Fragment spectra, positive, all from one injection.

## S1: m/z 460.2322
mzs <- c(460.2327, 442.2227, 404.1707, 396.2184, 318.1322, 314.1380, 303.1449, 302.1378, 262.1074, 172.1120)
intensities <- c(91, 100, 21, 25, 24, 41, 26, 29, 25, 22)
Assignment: The ion is C25H34NO7+. Confidence 0.96. Elutes at 2.8 min.
Peak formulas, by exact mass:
- 172.1120 = C12H14N+
- 262.1074 = C14H16NO4+ (C11H18O3 lost)
- 302.1378 = C17H20NO4+ (C8H14O3 lost)
- 303.1449 = C14H23O7+ (C11H11N lost)
- 314.1380 = C18H20NO4+ (C7H14O3 lost)
- 318.1322 = C17H20NO5+ (C8H14O2 lost)
- 396.2184 = C24H30NO4+ (CH2O2 + H2O lost)
- 404.1707 = C21H26NO7+ (C4H8 lost)
- 442.2227 = C25H32NO6+ (H2O lost)
- 460.2327 = C25H34NO7+ precursor

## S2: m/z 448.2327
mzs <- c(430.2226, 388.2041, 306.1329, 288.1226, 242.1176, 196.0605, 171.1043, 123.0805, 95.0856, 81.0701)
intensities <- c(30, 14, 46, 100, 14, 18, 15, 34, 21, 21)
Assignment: C24H34NO7+; most likely C24H33NO7 as [M+H]+. No structure assigned. Confidence 0.80. Elutes at 3.0 min.
Peak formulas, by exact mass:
- 81.0701 = C6H9+
- 95.0856 = C7H11+
- 123.0805 = C8H11O+
- 171.1043 = C12H13N+•
- 196.0605 = C9H10NO4+
- 242.1176 = C15H16NO2+
- 288.1226 = C16H18NO4+ (C8H16O3 lost)
- 306.1329 = C16H20NO5+ (C8H14O2 lost)
- 430.2226 = C24H32NO6+ (H2O lost)

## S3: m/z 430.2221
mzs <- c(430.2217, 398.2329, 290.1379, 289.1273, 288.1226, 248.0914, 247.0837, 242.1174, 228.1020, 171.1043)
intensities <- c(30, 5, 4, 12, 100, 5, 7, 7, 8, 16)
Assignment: The ion is C24H32NO6+. Confidence 0.97. Possibly an in-source product of S2. Elutes at 2.9 min.
Peak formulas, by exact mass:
- 171.1043 = C12H13N+•
- 228.1020 = C14H14NO2+
- 242.1174 = C15H16NO2+ (C9H16O4 lost)
- 248.0914 = C13H14NO4+ (C11H18O2 lost)
- 288.1226 = C16H18NO4+ (C8H14O2 lost)
- 290.1379 = C16H20NO4+ (C8H12O2 lost)
- 430.2217 = C24H32NO6+ precursor

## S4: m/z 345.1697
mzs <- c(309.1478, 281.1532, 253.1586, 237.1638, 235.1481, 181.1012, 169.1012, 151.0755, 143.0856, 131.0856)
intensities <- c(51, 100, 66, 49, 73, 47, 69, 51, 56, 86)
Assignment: The ion is C20H25O5+. Confidence 1.00. Elutes at 3.0 min.
Peak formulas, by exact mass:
- 131.0856 = C10H11+
- 143.0856 = C11H11+
- 151.0755 = C9H11O2+ (C11H14O3 lost)
- 169.1012 = C13H13+ (C7H12O5 lost)
- 181.1012 = C14H13+ (C6H12O5 lost)
- 235.1481 = C18H19+ (C2H6O5 lost)
- 237.1638 = C18H21+ (C2H4O5 lost)
- 253.1586 = C18H21O+ (C2H4O4 lost)
- 281.1532 = C19H21O2+ (CH2O2 + H2O lost)
- 309.1478 = C20H21O3+ (2 H2O lost)

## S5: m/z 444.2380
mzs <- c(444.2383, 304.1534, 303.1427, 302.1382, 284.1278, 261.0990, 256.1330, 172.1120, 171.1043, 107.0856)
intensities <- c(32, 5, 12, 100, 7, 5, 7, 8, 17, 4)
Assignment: The ion is C25H34NO6+. Confidence 0.95. Elutes at 3.0 min.
Peak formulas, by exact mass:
- 107.0856 = C8H11+
- 171.1043 = C12H13N+•
- 172.1120 = C12H14N+
- 256.1330 = C16H18NO2+ (C9H16O4 lost)
- 284.1278 = C17H18NO3+ (C8H16O3 lost)
- 302.1382 = C17H20NO4+ (C8H14O2 lost)
- 304.1534 = C17H22NO4+ (C8H12O2 lost)
- 444.2383 = C25H34NO6+ precursor

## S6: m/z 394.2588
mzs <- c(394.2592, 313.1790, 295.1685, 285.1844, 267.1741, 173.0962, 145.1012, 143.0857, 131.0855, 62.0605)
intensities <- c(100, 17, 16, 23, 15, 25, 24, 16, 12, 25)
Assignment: The ion is C22H36NO5+. Confidence 0.98. Elutes at 3.0 min.
Peak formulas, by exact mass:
- 62.0605 = C2H8NO+
- 131.0855 = C10H11+
- 143.0857 = C11H11+
- 145.1012 = C11H13+
- 173.0962 = C12H13O+
- 267.1741 = C19H23O+ (C3H13NO4 lost)
- 285.1844 = C19H25O2+ (C3H11NO3 lost)
- 295.1685 = C20H23O2+ (C2H13NO3 lost)
- 313.1790 = C20H25O3+ (C2H11NO2 lost)
- 394.2592 = C22H36NO5+ precursor

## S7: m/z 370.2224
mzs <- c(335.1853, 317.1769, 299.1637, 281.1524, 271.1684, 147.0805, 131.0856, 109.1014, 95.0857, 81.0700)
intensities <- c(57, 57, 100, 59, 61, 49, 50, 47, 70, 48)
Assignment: C19H32NO6+; most likely C19H28O6 as [M+NH4]+. No structure assigned. Confidence 0.97. Elutes at 2.7 min.
Peak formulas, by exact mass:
- 81.0700 = C6H9+
- 95.0857 = C7H11+
- 109.1014 = C8H13+
- 131.0856 = C10H11+
- 147.0805 = C10H11O+
- 271.1684 = C18H23O2+ (CH9NO4 lost)
- 281.1524 = C19H21O2+ (H11NO4 lost)
- 299.1637 = C19H23O3+ (H9NO3 lost)
- 335.1853 = C19H27O5+ (H2O + NH3 lost)

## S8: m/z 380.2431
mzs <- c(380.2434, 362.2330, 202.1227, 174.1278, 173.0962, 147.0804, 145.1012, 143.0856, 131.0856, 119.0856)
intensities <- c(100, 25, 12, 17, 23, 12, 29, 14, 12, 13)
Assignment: The ion is C21H34NO5+. Confidence 0.97. Elutes at 3.0 min.
Peak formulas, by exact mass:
- 119.0856 = C9H11+
- 131.0856 = C10H11+
- 143.0856 = C11H11+
- 145.1012 = C11H13+
- 147.0804 = C10H11O+
- 173.0962 = C12H13O+
- 174.1278 = C12H16N+
- 202.1227 = C13H16NO+ (C8H18O4 lost)
- 362.2330 = C21H32NO4+ (H2O lost)
- 380.2434 = C21H34NO5+ precursor

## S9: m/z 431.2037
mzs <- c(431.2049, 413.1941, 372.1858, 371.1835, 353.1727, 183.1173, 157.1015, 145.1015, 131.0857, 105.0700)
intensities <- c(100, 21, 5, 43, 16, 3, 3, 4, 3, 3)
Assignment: C22H32NaO7+; most likely C22H32O7 as [M+Na]+. No structure assigned. Confidence 0.97. Elutes at 2.8 min.
Peak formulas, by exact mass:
- 105.0700 = C8H9+
- 131.0857 = C10H11+
- 145.1015 = C11H13+
- 157.1015 = C12H13+
- 183.1173 = C14H15+
- 353.1727 = C20H26NaO4+ (C2H6O3 lost)
- 371.1835 = C20H28NaO5+ (C2H4O2 lost)
- 413.1941 = C22H30NaO6+ (H2O lost)
- 431.2049 = C22H32NaO7+ precursor

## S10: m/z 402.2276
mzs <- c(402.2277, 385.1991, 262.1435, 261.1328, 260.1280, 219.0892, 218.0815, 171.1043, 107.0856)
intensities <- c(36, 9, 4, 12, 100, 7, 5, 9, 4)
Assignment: The ion is C23H32NO5+. Confidence 0.97. Elutes at 2.9 min.
Peak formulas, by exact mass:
- 107.0856 = C8H11+
- 218.0815 = C12H12NO3+ (C11H20O2 lost)
- 260.1280 = C15H18NO3+ (C8H14O2 lost)
- 262.1435 = C15H20NO3+ (C8H12O2 lost)
- 385.1991 = C23H29O5+ (NH3 lost)
- 402.2277 = C23H32NO5+ precursor

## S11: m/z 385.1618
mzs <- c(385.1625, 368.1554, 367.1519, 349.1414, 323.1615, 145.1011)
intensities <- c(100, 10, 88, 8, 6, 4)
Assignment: C20H26NaO6+; most likely C20H26O6 as [M+Na]+. No structure assigned. Confidence 0.96. Elutes at 3.0 min.
Peak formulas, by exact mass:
- 145.1011 = C11H13+
- 323.1615 = C19H24NaO3+ (CH2O3 lost)
- 367.1519 = C20H24NaO5+ (H2O lost)
- 385.1625 = C20H26NaO6+ precursor

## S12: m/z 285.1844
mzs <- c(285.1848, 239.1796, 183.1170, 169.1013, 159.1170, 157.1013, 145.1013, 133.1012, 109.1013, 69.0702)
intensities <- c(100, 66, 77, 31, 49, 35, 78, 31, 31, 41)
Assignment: The ion is C19H25O2+. Confidence 1.00. Co-elutes with S6, which gives this ion as a fragment: possibly formed in the source. Elutes at 3.0 min.
Peak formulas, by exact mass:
- 69.0702 = C5H9+
- 109.1013 = C8H13+ (C11H12O2 lost)
- 133.1012 = C10H13+ (C9H12O2 lost)
- 145.1013 = C11H13+ (C8H12O2 lost)
- 157.1013 = C12H13+ (C7H12O2 lost)
- 159.1170 = C12H15+ (C7H10O2 lost)
- 169.1013 = C13H13+ (C6H12O2 lost)
- 183.1170 = C14H15+ (C5H10O2 lost)
- 239.1796 = C18H23+ (CH2O2 lost)
- 285.1848 = C19H25O2+ precursor

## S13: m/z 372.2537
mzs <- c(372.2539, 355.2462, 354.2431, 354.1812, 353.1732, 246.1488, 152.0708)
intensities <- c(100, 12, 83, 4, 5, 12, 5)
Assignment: C23H34NO3+; most likely C23H33NO3 as [M+H]+. No structure assigned. Confidence 0.91. Elutes at 2.8 min.
Peak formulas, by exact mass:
- 152.0708 = C8H10NO2+
- 246.1488 = C15H20NO2+ (C8H14O lost)
- 354.2431 = C23H32NO2+ (H2O lost)
- 372.2539 = C23H34NO3+ precursor

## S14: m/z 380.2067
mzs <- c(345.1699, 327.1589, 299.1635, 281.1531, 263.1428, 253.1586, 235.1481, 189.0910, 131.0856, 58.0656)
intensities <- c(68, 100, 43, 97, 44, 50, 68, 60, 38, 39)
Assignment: The ion is C20H30NO6+. Confidence 1.00. Elutes at 2.8 min.
Peak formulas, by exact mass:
- 131.0856 = C10H11+
- 189.0910 = C12H13O2+ (C8H17NO4 lost)
- 235.1481 = C18H19+ (C2H11NO6 lost)
- 253.1586 = C18H21O+ (C2H9NO5 lost)
- 263.1428 = C19H19O+ (CH11NO5 lost)
- 281.1531 = C19H21O2+ (CH9NO4 lost)
- 299.1635 = C19H23O3+ (CH7NO3 lost)
- 327.1589 = C20H23O4+ (2 H2O + NH3 lost)
- 345.1699 = C20H25O5+ (H2O + NH3 lost)

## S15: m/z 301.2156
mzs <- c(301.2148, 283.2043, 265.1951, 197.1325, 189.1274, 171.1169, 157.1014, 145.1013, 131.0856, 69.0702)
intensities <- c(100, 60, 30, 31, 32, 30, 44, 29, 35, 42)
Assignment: The ion is C20H29O2+. Confidence 1.00. Elutes at 2.8 min.
Peak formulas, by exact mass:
- 69.0702 = C5H9+
- 131.0856 = C10H11+ (C10H18O2 lost)
- 145.1013 = C11H13+ (C9H16O2 lost)
- 157.1014 = C12H13+ (C8H16O2 lost)
- 171.1169 = C13H15+ (C7H14O2 lost)
- 189.1274 = C13H17O+ (C7H12O lost)
- 197.1325 = C15H17+ (C5H12O2 lost)
- 265.1951 = C20H25+ (2 H2O lost)
- 283.2043 = C20H27O+ (H2O lost)
- 301.2148 = C20H29O2+ precursor

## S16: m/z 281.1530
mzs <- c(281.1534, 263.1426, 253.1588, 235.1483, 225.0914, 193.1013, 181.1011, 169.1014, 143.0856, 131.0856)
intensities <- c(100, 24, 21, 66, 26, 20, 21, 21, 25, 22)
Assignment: The ion is C19H21O2+. Confidence 1.00. Elutes at 3.0 min.
Peak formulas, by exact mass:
- 131.0856 = C10H11+ (C9H10O2 lost)
- 143.0856 = C11H11+ (C8H10O2 lost)
- 169.1014 = C13H13+ (C6H8O2 lost)
- 181.1011 = C14H13+ (C5H8O2 lost)
- 193.1013 = C15H13+ (C4H8O2 lost)
- 225.0914 = C15H13O2+ (C4H8 lost)
- 235.1483 = C18H19+ (CH2O2 lost)
- 253.1588 = C18H21O+ (CO lost)
- 263.1426 = C19H19O+ (H2O lost)
- 281.1534 = C19H21O2+ precursor

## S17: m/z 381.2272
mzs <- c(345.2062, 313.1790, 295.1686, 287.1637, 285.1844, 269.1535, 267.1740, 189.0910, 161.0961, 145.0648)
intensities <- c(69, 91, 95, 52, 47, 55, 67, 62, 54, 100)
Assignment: Ion formula probably C21H33O6+. Confidence 0.88. Elutes at 3.0 min.
Peak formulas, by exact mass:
- 145.0648 = C10H9O+
- 161.0961 = C11H13O+
- 189.0910 = C12H13O2+ (C9H20O4 lost)
- 267.1740 = C19H23O+ (C2H10O5 lost)
- 269.1535 = C18H21O2+ (C3H12O4 lost)
- 285.1844 = C19H25O2+ (C2H8O4 lost)
- 287.1637 = C18H23O3+ (C3H10O3 lost)
- 295.1686 = C20H23O2+ (CH10O4 lost)
- 313.1790 = C20H25O3+ (CH8O3 lost)
- 345.2062 = C21H29O4+ (2 H2O lost)

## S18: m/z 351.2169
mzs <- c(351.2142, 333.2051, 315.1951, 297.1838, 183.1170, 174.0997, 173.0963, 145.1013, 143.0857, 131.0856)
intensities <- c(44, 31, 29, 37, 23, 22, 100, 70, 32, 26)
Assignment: C20H31O5+; most likely C20H30O5 as [M+H]+. No structure assigned. Confidence 0.82. Elutes at 2.9 min.
Peak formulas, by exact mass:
- 131.0856 = C10H11+
- 143.0857 = C11H11+
- 145.1013 = C11H13+
- 173.0963 = C12H13O+ (C8H18O4 lost)
- 183.1170 = C14H15+ (C6H16O5 lost)
- 297.1838 = C20H25O2+ (3 H2O lost)
- 315.1951 = C20H27O3+ (2 H2O lost)
- 333.2051 = C20H29O4+ (H2O lost)
- 351.2142 = C20H31O5+ precursor

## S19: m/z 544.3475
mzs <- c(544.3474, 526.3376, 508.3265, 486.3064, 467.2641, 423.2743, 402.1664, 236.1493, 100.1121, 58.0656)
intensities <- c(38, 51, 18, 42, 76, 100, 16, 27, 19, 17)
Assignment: C28H50NO9+; most likely C28H49NO9 as [M+H]+. No structure assigned. Confidence 0.86. Elutes at 2.9 min.
Peak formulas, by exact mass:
- 58.0656 = C3H8N+
- 100.1121 = C6H14N+
- 236.1493 = C10H22NO5+
- 423.2743 = C24H39O6+ (C4H11NO3 lost)
- 467.2641 = C25H39O8+ (C3H11NO lost)
- 486.3064 = C25H44NO8+ (C3H6O lost)
- 508.3265 = C28H46NO7+ (2 H2O lost)
- 526.3376 = C28H48NO8+ (H2O lost)
- 544.3474 = C28H50NO9+ precursor

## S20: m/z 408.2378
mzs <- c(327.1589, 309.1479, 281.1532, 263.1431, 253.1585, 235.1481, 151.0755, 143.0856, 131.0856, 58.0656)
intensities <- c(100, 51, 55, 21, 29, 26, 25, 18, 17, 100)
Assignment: The ion is C22H34NO6+. Confidence 1.00. Elutes at 3.0 min.
Peak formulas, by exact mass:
- 131.0856 = C10H11+
- 143.0856 = C11H11+
- 151.0755 = C9H11O2+
- 263.1431 = C19H19O+ (C3H15NO5 lost)
- 281.1532 = C19H21O2+ (C3H13NO4 lost)
- 309.1479 = C20H21O3+ (C2H13NO3 lost)
- 327.1589 = C20H23O4+ (C2H11NO2 lost)

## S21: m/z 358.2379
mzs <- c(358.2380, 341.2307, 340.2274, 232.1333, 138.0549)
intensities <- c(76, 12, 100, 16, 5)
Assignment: C22H32NO3+; most likely C22H31NO3 as [M+H]+. No structure assigned. Confidence 0.96. Elutes at 2.7 min.
Possible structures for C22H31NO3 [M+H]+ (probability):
- Songorine, C=C1C2CC3(C1O)C1CC4C5(C)CCC(O)C4(C1N(CC)C5)C3CC2=O (0.19)
- other (0.81)
Peak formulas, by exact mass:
- 138.0549 = C7H8NO2+
- 232.1333 = C14H18NO2+ (C8H14O lost)
- 340.2274 = C22H30NO2+ (H2O lost)
- 358.2380 = C22H32NO3+ precursor

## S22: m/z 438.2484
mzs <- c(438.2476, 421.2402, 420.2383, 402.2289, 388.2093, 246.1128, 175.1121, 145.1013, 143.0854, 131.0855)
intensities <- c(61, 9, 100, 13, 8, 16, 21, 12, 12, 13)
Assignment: Ion formula probably C23H36NO7+. Confidence 0.86. Elutes at 2.9 min.
Possible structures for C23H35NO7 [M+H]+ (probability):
- CCN1CC2(COC)C=CC(O)C34C5CC6C(OC)CC(O)(C5C6O)C(O)(C(O)C23)C14 (0.10)
- CCN1CC2(O)C=CC(O)C34C5CC6C(OC)CC(O)(C5C6OC)C(O)(C(OC)C23)C14 (0.05)
- CCN1C2OC3CCC2(CO)C2C(OC)C4(O)C1C32C1CC2C(OC)CC4(O)C1C2O (0.04)
- other (0.81)
Peak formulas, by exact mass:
- 131.0855 = C10H11+
- 143.0854 = C11H11+
- 145.1013 = C11H13+
- 175.1121 = C12H15O+
- 246.1128 = C14H16NO3+ (C9H20O4 lost)
- 402.2289 = C23H32NO5+ (2 H2O lost)
- 420.2383 = C23H34NO6+ (H2O lost)
- 438.2476 = C23H36NO7+ precursor

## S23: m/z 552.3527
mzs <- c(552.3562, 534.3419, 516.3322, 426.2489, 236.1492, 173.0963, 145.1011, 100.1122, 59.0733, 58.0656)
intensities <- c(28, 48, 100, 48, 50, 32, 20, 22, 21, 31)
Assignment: Ion formula probably C30H50NO8+. Confidence 0.61. Elutes at 2.9 min.
Peak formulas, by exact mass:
- 58.0656 = C3H8N+
- 100.1122 = C6H14N+
- 145.1011 = C11H13+
- 173.0963 = C12H13O+
- 236.1492 = C10H22NO5+
- 426.2489 = C22H36NO7+ (C8H14O lost)
- 516.3322 = C30H46NO6+ (2 H2O lost)
- 534.3419 = C30H48NO7+ (H2O lost)
- 552.3562 = C30H50NO8+ precursor

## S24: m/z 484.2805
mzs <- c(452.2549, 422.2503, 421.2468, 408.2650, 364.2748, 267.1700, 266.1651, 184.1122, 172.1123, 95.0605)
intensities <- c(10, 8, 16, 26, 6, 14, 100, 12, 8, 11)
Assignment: The ion is C27H38N3O5+. Another ion of the same compound would help confirm this. Confidence 0.94. Elutes at 2.8 min.
Peak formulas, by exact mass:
- 95.0605 = C5H7N2+
- 172.1123 = C12H14N+
- 184.1122 = C13H14N+
- 266.1651 = C17H20N3+
- 364.2748 = C24H34N3+ (C3H4O5 lost)
- 408.2650 = C25H34N3O2+ (C2H4O3 lost)
- 421.2468 = C26H33N2O3+ (CH5NO2 lost)
- 452.2549 = C26H34N3O4+ (CH4O lost)

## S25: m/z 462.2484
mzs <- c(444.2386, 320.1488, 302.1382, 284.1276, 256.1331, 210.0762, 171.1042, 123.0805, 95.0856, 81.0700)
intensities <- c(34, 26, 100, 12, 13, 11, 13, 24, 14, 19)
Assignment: C25H36NO7+; most likely C25H35NO7 as [M+H]+. No structure assigned. Confidence 0.81. Elutes at 3.0 min.
Peak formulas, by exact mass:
- 81.0700 = C6H9+
- 95.0856 = C7H11+
- 123.0805 = C8H11O+
- 171.1042 = C12H13N+•
- 210.0762 = C10H12NO4+
- 256.1331 = C16H18NO2+
- 284.1276 = C17H18NO3+ (C8H18O4 lost)
- 302.1382 = C17H20NO4+ (C8H16O3 lost)
- 320.1488 = C17H22NO5+ (C8H14O2 lost)
- 444.2386 = C25H34NO6+ (H2O lost)

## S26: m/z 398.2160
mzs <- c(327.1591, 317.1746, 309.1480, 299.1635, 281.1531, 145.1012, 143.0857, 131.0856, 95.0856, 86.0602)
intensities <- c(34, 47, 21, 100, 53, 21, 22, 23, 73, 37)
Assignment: The ion is C20H32NO7+. Confidence 1.00. Elutes at 2.9 min.
Peak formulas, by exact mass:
- 95.0856 = C7H11+
- 131.0856 = C10H11+
- 143.0857 = C11H11+
- 145.1012 = C11H13+
- 281.1531 = C19H21O2+ (CH11NO5 lost)
- 299.1635 = C19H23O3+ (CH9NO4 lost)
- 309.1480 = C20H21O3+ (H11NO4 lost)
- 317.1746 = C19H25O4+ (CH7NO3 lost)
- 327.1591 = C20H23O4+ (H9NO3 lost)

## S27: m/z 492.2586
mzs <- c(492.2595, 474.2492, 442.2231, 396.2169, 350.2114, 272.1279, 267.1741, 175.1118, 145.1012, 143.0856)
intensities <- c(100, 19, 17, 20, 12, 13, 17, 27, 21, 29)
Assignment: The ion is C26H38NO8+. Confidence 0.97. Elutes at 3.0 min.
Peak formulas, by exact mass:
- 143.0856 = C11H11+
- 145.1012 = C11H13+
- 175.1118 = C12H15O+
- 267.1741 = C19H23O+
- 272.1279 = C16H18NO3+
- 350.2114 = C23H28NO2+ (C3H10O6 lost)
- 396.2169 = C24H30NO4+ (C2H8O4 lost)
- 442.2231 = C25H32NO6+ (CH6O2 lost)
- 474.2492 = C26H36NO7+ (H2O lost)
- 492.2595 = C26H38NO8+ precursor

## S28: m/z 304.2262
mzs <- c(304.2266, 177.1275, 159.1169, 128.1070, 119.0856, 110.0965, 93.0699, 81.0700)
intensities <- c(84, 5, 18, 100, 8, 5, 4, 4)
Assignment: The ion is C19H30NO2+. Confidence 0.94. Elutes at 2.9 min.
Peak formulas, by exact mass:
- 81.0700 = C6H9+
- 93.0699 = C7H9+
- 110.0965 = C7H12N+ (C12H18O2 lost)
- 119.0856 = C9H11+ (C10H19NO2 lost)
- 128.1070 = C7H14NO+ (C12H16O lost)
- 159.1169 = C12H15+ (C7H15NO2 lost)
- 177.1275 = C12H17O+ (C7H13NO lost)
- 304.2266 = C19H30NO2+ precursor

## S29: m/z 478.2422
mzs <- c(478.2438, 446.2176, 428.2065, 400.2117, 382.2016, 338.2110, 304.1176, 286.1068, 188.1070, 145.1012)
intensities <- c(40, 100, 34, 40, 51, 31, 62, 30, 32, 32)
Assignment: Ion formula probably C25H36NO8+. Confidence 0.86. Elutes at 2.9 min.
Peak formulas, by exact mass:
- 145.1012 = C11H13+
- 188.1070 = C12H14NO+
- 286.1068 = C16H16NO4+ (C9H20O4 lost)
- 304.1176 = C16H18NO5+ (C9H18O3 lost)
- 338.2110 = C22H28NO2+ (C3H8O6 lost)
- 382.2016 = C23H28NO4+ (C2H8O4 lost)
- 400.2117 = C23H30NO5+ (C2H6O3 lost)
- 428.2065 = C24H30NO6+ (CH6O2 lost)
- 446.2176 = C24H32NO7+ (CH4O lost)
- 478.2438 = C25H36NO8+ precursor

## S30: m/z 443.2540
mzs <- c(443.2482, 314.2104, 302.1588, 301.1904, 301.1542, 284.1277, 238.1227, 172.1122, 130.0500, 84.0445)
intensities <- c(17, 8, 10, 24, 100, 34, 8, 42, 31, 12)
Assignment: The ion is C25H35N2O5+. Confidence 1.00. Elutes at 2.8 min.
Peak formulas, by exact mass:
- 84.0445 = C4H6NO+
- 130.0500 = C5H8NO3+
- 172.1122 = C12H14N+
- 238.1227 = C16H16NO+
- 284.1277 = C17H18NO3+ (C8H17NO2 lost)
- 301.1542 = C17H21N2O3+ (C8H14O2 lost)
- 301.1904 = C18H25N2O2+ (C7H10O3 lost)
- 314.2104 = C20H28NO2+ (C5H7NO3 lost)

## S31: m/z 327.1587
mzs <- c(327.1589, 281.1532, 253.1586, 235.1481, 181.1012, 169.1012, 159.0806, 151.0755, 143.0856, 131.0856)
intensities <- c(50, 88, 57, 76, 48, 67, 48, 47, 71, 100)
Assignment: The ion is C20H23O4+. Confidence 1.00. Elutes at 3.0 min.
Peak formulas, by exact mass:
- 131.0856 = C10H11+ (C10H12O4 lost)
- 143.0856 = C11H11+ (C9H12O4 lost)
- 151.0755 = C9H11O2+ (C11H12O2 lost)
- 159.0806 = C11H11O+ (C9H12O3 lost)
- 169.1012 = C13H13+ (C7H10O4 lost)
- 181.1012 = C14H13+ (C6H10O4 lost)
- 235.1481 = C18H19+ (C2H4O4 lost)
- 253.1586 = C18H21O+ (C2H2O3 lost)
- 281.1532 = C19H21O2+ (CH2O2 lost)
- 327.1589 = C20H23O4+ precursor

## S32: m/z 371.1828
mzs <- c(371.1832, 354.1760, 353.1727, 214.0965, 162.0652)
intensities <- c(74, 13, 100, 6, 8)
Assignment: C20H28NaO5+; most likely C20H28O5 as [M+Na]+. No structure assigned. Confidence 0.97. Elutes at 2.8 min.
Possible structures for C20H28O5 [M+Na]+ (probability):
- CC(C)=CCCC(=CCCC(C)=CCC1(O)OC(=O)C=C1C)C(=O)O (0.12)
- other (0.88)
Peak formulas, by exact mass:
- 353.1727 = C20H26NaO4+ (H2O lost)
- 371.1832 = C20H28NaO5+ precursor

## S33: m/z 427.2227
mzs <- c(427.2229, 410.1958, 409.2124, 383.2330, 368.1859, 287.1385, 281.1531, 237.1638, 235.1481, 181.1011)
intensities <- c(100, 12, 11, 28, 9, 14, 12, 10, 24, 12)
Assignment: The ion is C24H31N2O5+. Confidence 0.97. Elutes at 3.1 min.
Peak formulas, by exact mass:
- 181.1011 = C14H13+
- 235.1481 = C18H19+ (C6H12N2O5 lost)
- 237.1638 = C18H21+ (C6H10N2O5 lost)
- 281.1531 = C19H21O2+ (C5H10N2O3 lost)
- 287.1385 = C16H19N2O3+ (C8H12O2 lost)
- 368.1859 = C22H26NO4+ (C2H5NO lost)
- 383.2330 = C23H31N2O3+ (CO2 lost)
- 409.2124 = C24H29N2O4+ (H2O lost)
- 410.1958 = C24H28NO5+ (NH3 lost)
- 427.2229 = C24H31N2O5+ precursor

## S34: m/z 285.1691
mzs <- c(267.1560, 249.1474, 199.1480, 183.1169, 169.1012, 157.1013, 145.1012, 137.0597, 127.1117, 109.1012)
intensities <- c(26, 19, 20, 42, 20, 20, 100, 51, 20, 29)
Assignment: The ion is C15H25O5+. Confidence 0.98. Elutes at 3.0 min.
Peak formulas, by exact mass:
- 109.1012 = C8H13+ (C7H12O5 lost)
- 127.1117 = C8H15O+ (C7H10O4 lost)
- 137.0597 = C8H9O2+ (C7H16O3 lost)
- 145.1012 = C11H13+ (C4H12O5 lost)
- 157.1013 = C12H13+ (C3H12O5 lost)
- 169.1012 = C13H13+ (C2H12O5 lost)
- 183.1169 = C14H15+ (CH10O5 lost)
- 249.1474 = C15H21O3+ (2 H2O lost)

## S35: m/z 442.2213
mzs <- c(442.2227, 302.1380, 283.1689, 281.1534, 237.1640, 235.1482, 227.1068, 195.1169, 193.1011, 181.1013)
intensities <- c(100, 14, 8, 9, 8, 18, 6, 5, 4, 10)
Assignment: The ion is C25H32NO6+. Confidence 0.97. Elutes at 2.9 min.
Peak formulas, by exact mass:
- 181.1013 = C14H13+
- 193.1011 = C15H13+
- 195.1169 = C15H15+
- 227.1068 = C15H15O2+
- 235.1482 = C18H19+
- 237.1640 = C18H21+
- 281.1534 = C19H21O2+ (C6H11NO4 lost)
- 283.1689 = C19H23O2+ (C6H9NO4 lost)
- 302.1380 = C17H20NO4+ (C8H12O2 lost)
- 442.2227 = C25H32NO6+ precursor

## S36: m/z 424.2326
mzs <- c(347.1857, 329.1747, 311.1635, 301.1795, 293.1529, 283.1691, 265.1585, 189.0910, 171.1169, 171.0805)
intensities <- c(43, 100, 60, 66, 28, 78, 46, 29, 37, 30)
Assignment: C22H34NO7+; most likely C22H30O7 as [M+NH4]+. No structure assigned. Confidence 1.00. Elutes at 3.0 min.
Peak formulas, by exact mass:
- 171.0805 = C12H11O+
- 171.1169 = C13H15+
- 189.0910 = C12H13O2+
- 265.1585 = C19H21O+ (C3H13NO6 lost)
- 283.1691 = C19H23O2+ (C3H11NO5 lost)
- 293.1529 = C20H21O2+ (C2H13NO5 lost)
- 301.1795 = C19H25O3+ (C3H9NO4 lost)
- 311.1635 = C20H23O3+ (C2H11NO4 lost)
- 329.1747 = C20H25O4+ (C2H9NO3 lost)
- 347.1857 = C20H27O5+ (C2H7NO2 lost)

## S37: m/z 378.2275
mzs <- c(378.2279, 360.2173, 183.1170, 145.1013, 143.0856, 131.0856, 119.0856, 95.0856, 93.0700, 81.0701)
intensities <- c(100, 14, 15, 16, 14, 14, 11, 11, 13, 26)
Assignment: C21H32NO5+; most likely C21H31NO5 as [M+H]+. No structure assigned. Confidence 0.83. Elutes at 2.9 min.
Peak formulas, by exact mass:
- 81.0701 = C6H9+
- 93.0700 = C7H9+
- 95.0856 = C7H11+
- 119.0856 = C9H11+
- 131.0856 = C10H11+
- 143.0856 = C11H11+
- 145.1013 = C11H13+
- 183.1170 = C14H15+ (C7H17NO5 lost)
- 360.2173 = C21H30NO4+ (H2O lost)
- 378.2279 = C21H32NO5+ precursor

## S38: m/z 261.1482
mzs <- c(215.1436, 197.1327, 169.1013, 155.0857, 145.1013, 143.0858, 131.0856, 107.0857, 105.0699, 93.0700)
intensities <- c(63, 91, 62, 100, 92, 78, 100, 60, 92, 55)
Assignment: The ion is C16H21O3+. Confidence 1.00. Elutes at 2.9 min.
Peak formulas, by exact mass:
- 93.0700 = C7H9+ (C9H12O3 lost)
- 105.0699 = C8H9+ (C8H12O3 lost)
- 107.0857 = C8H11+ (C8H10O3 lost)
- 131.0856 = C10H11+ (C6H10O3 lost)
- 143.0858 = C11H11+ (C5H10O3 lost)
- 145.1013 = C11H13+ (C5H8O3 lost)
- 155.0857 = C12H11+ (C4H10O3 lost)
- 169.1013 = C13H13+ (C3H8O3 lost)
- 197.1327 = C15H17+ (CH2O2 + H2O lost)
- 215.1436 = C15H19O+ (CH2O2 lost)

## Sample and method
Source given for the study: environmental samples
Instrument: Q Exactive
Preparation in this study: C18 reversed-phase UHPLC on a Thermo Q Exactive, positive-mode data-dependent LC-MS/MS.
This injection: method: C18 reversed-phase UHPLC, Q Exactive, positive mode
Title: EMP 500 Metabolomics
Tags: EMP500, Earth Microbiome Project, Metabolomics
